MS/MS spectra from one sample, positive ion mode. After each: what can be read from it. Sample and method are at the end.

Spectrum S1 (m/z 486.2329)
70.0658 (61, C4H8N+), 84.0813 (620, C5H10N+), 100.0761 (52, C5H10NO+), 123.0442 (64, C7H7O2+), 126.0913 (999, C7H12NO+), 144.1018 (323, C7H14NO2+), 262.1435 (84, C15H20NO3+), 424.1960 (221, C21H30NO8+ (C2H6O2 lost)), 468.2222 (357, C23H34NO9+ (H2O lost)), 486.2313 (210, C23H36NO10+ precursor)
Call: Ion formula probably C23H36NO10+. Collision energy 27.5.

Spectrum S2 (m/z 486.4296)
69.0706 (9, C5H9+), 87.0445 (18, C4H7O2+), 118.0652 (83, C8H8N+), 132.0806 (37, C9H10N+), 133.0888 (9), 146.0962 (83, C10H12N+), 160.1120 (18, C11H14N+), 174.1281 (8, C12H16N+), 188.1420 (9), 202.1592 (8, C14H20N+), 232.1327 (23, C14H18NO2+), 244.2049 (10), 246.1488 (10, C15H20NO2+), 260.1640 (18, C16H22NO2+), 372.3619 (184, C26H46N+ (C6H10O2 lost)), 386.3767 (10), 400.3930 (64, C28H50N+ (C4H6O2 lost)), 486.4296 (999, C32H56NO2+ precursor)
Call: Ion formula probably C32H56NO2+. Collision energy 27.5.

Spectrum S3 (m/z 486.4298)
69.0705 (9, C5H9+), 87.0446 (18, C4H7O2+), 118.0652 (64, C8H8N+), 132.0807 (41, C9H10N+), 133.0885 (12), 146.0962 (85, C10H12N+), 160.1119 (16, C11H14N+), 188.1428 (8, C13H18N+), 232.1323 (15), 246.1484 (12, C15H20NO2+), 260.1643 (25, C16H22NO2+), 372.3619 (190, C26H46N+ (C6H10O2 lost)), 400.3930 (62, C28H50N+ (C4H6O2 lost)), 486.4295 (999, C32H56NO2+ precursor)
Call: Ion formula probably C32H56NO2+. Collision energy 27.5.

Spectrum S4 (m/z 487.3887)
72.0451 (63, C3H6NO+), 81.0705 (17, C6H9+), 87.0445 (29, C4H7O2+), 118.0653 (80, C8H8N+), 132.0808 (61, C9H10N+), 133.0883 (18), 144.0808 (37, C10H10N+), 146.0963 (108, C10H12N+), 158.0964 (18, C11H12N+), 172.1115 (36, C12H14N+), 189.1030 (20, C11H13N2O+), 203.1178 (26, C12H15N2O+), 217.1335 (45, C13H17N2O+), 372.3621 (372, C26H46N+ (C4H5NO3 lost)), 398.3772 (162, C28H48N+ (C2H3NO3 lost)), 401.3981 (22), 425.3902 (29, C29H49N2+ (CH2O3 lost)), 441.3825 (73), 443.3992 (313, C29H51N2O+ (CO2 lost)), 469.3805 (36, C30H49N2O2+ (H2O lost)), 470.3624 (190, C30H48NO3+ (NH3 lost)), 487.3890 (999, C30H51N2O3+ precursor)
Call: The ion is C30H51N2O3+. Collision energy 27.5.

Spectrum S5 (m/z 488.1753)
149.0232 (999, C8H5O3+), 205.0858 (43, C12H13O3+), 223.0961 (191, C12H15O4+)
Call: C21H30NO12+; most likely C21H26O12 as [M+NH4]+. No structure assigned. Collision energy 27.5.
Candidates for C21H26O12 [M+NH4]+, with the chance of each: CCCCOC(=O)c1ccccc1C(=O)OC1OC(COC(=O)CC(=O)O)C(O)C(O)C1O (in silico) (0.17) | something else (0.83)

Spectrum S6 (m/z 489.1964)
69.0342 (72, C4H5O+), 70.0658 (86), 85.0289 (102, C4H5O2+), 86.0968 (79), 127.0393 (43, C6H7O3+), 137.0595 (63, C8H9O2+), 149.0595 (47, C9H9O2+), 165.0549 (62, C9H9O3+), 177.0544 (126, C10H9O3+), 189.0542 (48, C11H9O3+), 193.0495 (626, C10H9O4+), 203.0701 (307, C12H11O3+), 219.0650 (160, C12H11O4+), 234.0841 (51), 237.0754 (785, C12H13O5+), 245.1165 (69), 273.1119 (127), 291.1223 (586, C16H19O5+ (C6H14O7 lost)), 292.1258 (81), 309.1330 (999, C16H21O6+ (C6H12O6 lost)), 310.1366 (44), 399.1284 (97, C18H23O10+ (C4H10O2 lost))
Call: C22H33O12+; most likely C22H32O12 as [M+H]+. No structure assigned. Collision energy 27.5.

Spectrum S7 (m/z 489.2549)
69.0705 (78, C5H9+), 72.0814 (119, C4H10N+), 84.0449 (393, C4H6NO+), 86.0969 (999, C5H12N+), 102.0552 (243, C4H8NO2+), 118.0863 (43, C5H12NO2+), 129.0657 (60, C5H9N2O2+), 167.0813 (62, C8H11N2O2+), 195.0760 (76, C9H11N2O3+), 213.0866 (56, C9H13N2O4+), 231.0972 (156, C9H15N2O5+), 231.1699 (206, C11H23N2O3+), 241.0814 (81, C10H13N2O5+), 259.0920 (262, C10H15N2O6+), 326.1702 (76, C15H24N3O5+ (C6H13NO4 lost)), 354.1654 (77, C16H24N3O6+ (C5H13NO3 lost)), 372.1757 (71, C16H26N3O7+ (C5H11NO2 lost))
Call: C21H37N4O9+; most likely C21H36N4O9 as [M+H]+. No structure assigned. Likely class: Polypeptides. Collision energy 27.5.

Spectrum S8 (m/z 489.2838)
67.0549 (117, C5H7+), 79.0548 (49, C6H7+), 81.0704 (106, C6H9+), 91.0546 (104, C7H7+), 93.0703 (56, C7H9+), 95.0859 (93, C7H11+), 109.1014 (46, C8H13+), 119.0492 (169, C8H7O+), 121.1012 (46, C9H13+), 147.0439 (999, C9H7O2+), 165.0545 (165, C9H9O3+), 325.2367 (185, C19H33O4+ (C9H8O3 lost))
Call: The ion is C28H41O7+. Collision energy 27.5.

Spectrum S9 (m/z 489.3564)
55.0550 (118, C4H7+), 67.0549 (274, C5H7+), 69.0705 (102, C5H9+), 79.0547 (165, C6H7+), 81.0704 (254, C6H9+), 91.0546 (172, C7H7+), 93.0702 (225, C7H9+), 95.0859 (196, C7H11+), 105.0701 (185, C8H9+), 107.0857 (150, C8H11+), 109.1013 (135, C8H13+), 119.0855 (184, C9H11+), 121.1011 (114, C9H13+), 131.0854 (131, C10H11+), 133.1010 (156, C10H13+), 145.1010 (148, C11H13+), 147.1164 (107, C11H15+), 159.1166 (118, C12H15+), 173.1319 (87, C13H17+), 397.3093 (154, C27H41O2+ (C3H8O3 lost)), 471.3464 (189, C30H47O4+ (H2O lost)), 489.3563 (999, C30H49O5+ precursor)
Call: The ion is C30H49O5+. Collision energy 27.5.

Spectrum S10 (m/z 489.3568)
55.0550 (107, C4H7+), 67.0549 (249, C5H7+), 69.0706 (114, C5H9+), 79.0548 (158, C6H7+), 81.0705 (235, C6H9+), 91.0547 (156, C7H7+), 93.0703 (234, C7H9+), 95.0859 (221, C7H11+), 105.0702 (196, C8H9+), 107.0857 (140, C8H11+), 109.1014 (100, C8H13+), 119.0857 (195, C9H11+), 121.1011 (107, C9H13+), 131.0853 (136, C10H11+), 133.1010 (151, C10H13+), 145.1009 (163, C11H13+), 147.1166 (118, C11H15+), 159.1168 (143, C12H15+), 173.1324 (103, C13H17+), 397.3088 (189), 471.3466 (189, C30H47O4+ (H2O lost)), 489.3564 (999, C30H49O5+ precursor)
Call: The ion is C30H49O5+. Collision energy 27.5.

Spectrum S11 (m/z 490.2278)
69.0342 (180, C4H5O+), 70.0658 (151), 81.0341 (161, C5H5O+), 81.0704 (216, C6H9+), 85.0289 (397, C4H5O2+), 97.0289 (156, C5H5O2+), 105.0702 (151, C8H9+), 107.0858 (359, C8H11+), 109.0287 (188, C6H5O2+), 109.0650 (306, C7H9O+), 121.1012 (154, C9H13+), 123.0805 (343, C8H11O+), 127.0391 (399, C6H7O3+), 145.0493 (142, C6H9O4+), 147.1167 (254, C11H15+), 149.0961 (317, C10H13O+), 151.0753 (372, C9H11O2+), 165.1273 (288, C11H17O+), 179.1427 (202, C12H19O+), 189.1272 (173, C13H17O+), 207.1377 (999, C13H19O2+), 225.1484 (278, C13H21O3+)
Call: The ion is C22H36NO11+. Collision energy 27.5.

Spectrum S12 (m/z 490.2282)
69.0342 (110, C4H5O+), 79.0548 (120, C6H7+), 85.0289 (244, C4H5O2+), 86.0605 (105), 86.0969 (165), 87.0558 (259), 91.0547 (169, C7H7+), 93.0703 (210, C7H9+), 95.0860 (80, C7H11+), 105.0185 (109, C3H5O4+), 105.0702 (128, C8H9+), 107.0858 (999, C8H11+), 114.0551 (148), 119.0856 (80, C9H11+), 121.1012 (133, C9H13+), 127.0390 (126, C6H7O3+), 131.0855 (976, C10H11+), 147.1167 (199, C11H15+), 149.0959 (233, C10H13O+), 189.1272 (672, C13H17O+), 207.1376 (372, C13H19O2+), 228.0977 (243)
Call: C22H36NO11+; most likely C22H32O11 as [M+NH4]+. No structure assigned. Collision energy 27.5.

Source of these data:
Species named by the depositors: Coriandrum sativum
Instrument: Q Exactive
Study: Reference metabolome of Coriandrum sativum, several tissues, redundant spectra removed
